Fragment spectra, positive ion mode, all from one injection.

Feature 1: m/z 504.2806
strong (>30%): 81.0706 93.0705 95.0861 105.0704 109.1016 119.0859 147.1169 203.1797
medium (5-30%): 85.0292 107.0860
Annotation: Likely formula C24H38O10 ([M+NH4]+, ion C24H42NO10+). Class: Prenol lipids. Estimated probability 0.98. Energy setting: 27.5.
Peak assignments: 81.0706: C6H9+ | 85.0292: C4H5O2+ | 93.0705: C7H9+ | 95.0861: C7H11+ | 105.0704: C8H9+ | 107.0860: C8H11+ | 109.1016: C8H13+ | 119.0859: C9H11+ | 147.1169: C11H15+ | 203.1797: C15H23+

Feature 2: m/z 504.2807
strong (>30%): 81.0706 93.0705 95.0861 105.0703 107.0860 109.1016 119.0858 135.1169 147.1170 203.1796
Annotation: Likely formula C24H38O10 ([M+NH4]+, ion C24H42NO10+). Estimated probability 0.98. Energy setting: 27.5.
Peak assignments: 81.0706: C6H9+ | 93.0705: C7H9+ | 95.0861: C7H11+ | 105.0703: C8H9+ | 107.0860: C8H11+ | 109.1016: C8H13+ | 119.0858: C9H11+ | 135.1169: C10H15+ | 147.1170: C11H15+ | 203.1796: C15H23+

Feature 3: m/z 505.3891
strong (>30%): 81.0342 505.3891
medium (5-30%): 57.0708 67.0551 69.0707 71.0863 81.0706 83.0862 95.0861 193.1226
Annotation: Ion formula C31H53O5+; adduct and structure open. Estimated probability 0.97. Energy setting: 27.5.
Peak assignments: 57.0708: C4H9+ | 67.0551: C5H7+ | 69.0707: C5H9+ | 71.0863: C5H11+ | 81.0342: C5H5O+ | 81.0706: C6H9+ | 83.0862: C6H11+ | 95.0861: C7H11+ | 193.1226: C12H17O2+ | 505.3891: C31H53O5+ precursor

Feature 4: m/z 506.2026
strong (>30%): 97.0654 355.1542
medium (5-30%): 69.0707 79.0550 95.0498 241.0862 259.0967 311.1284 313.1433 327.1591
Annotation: Ion C25H32NO10+; neutral C25H28O10, RDBE 12; structure open. Energy setting: 27.5.
Peak assignments: 69.0707: C5H9+ | 79.0550: C6H7+ | 95.0498: C6H7O+ | 97.0654: C6H9O+ | 241.0862: C15H13O3+ | 259.0967: C15H15O4+ | 311.1284: C19H19O4+ | 313.1433: C19H21O4+ | 327.1591: C20H23O4+ | 355.1542: C21H23O5+

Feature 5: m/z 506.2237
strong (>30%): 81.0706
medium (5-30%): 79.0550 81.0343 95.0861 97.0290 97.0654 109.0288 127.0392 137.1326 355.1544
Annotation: Likely formula C22H32O12 ([M+NH4]+, ion C22H36NO12+). Class: Saccharolipids. Estimated probability 0.96. Energy setting: 27.5.
Peak assignments: 79.0550: C6H7+ | 81.0343: C5H5O+ | 81.0706: C6H9+ | 95.0861: C7H11+ | 97.0290: C5H5O2+ | 97.0654: C6H9O+ | 109.0288: C6H5O2+ | 127.0392: C6H7O3+ | 137.1326: C10H17+ | 355.1544: C21H23O5+

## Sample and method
Study organism: Solanum nigrum
Acquired on: Q Exactive
Data set: Reference metabolome of Solanum nigrum, several tissues, redundant spectra removed
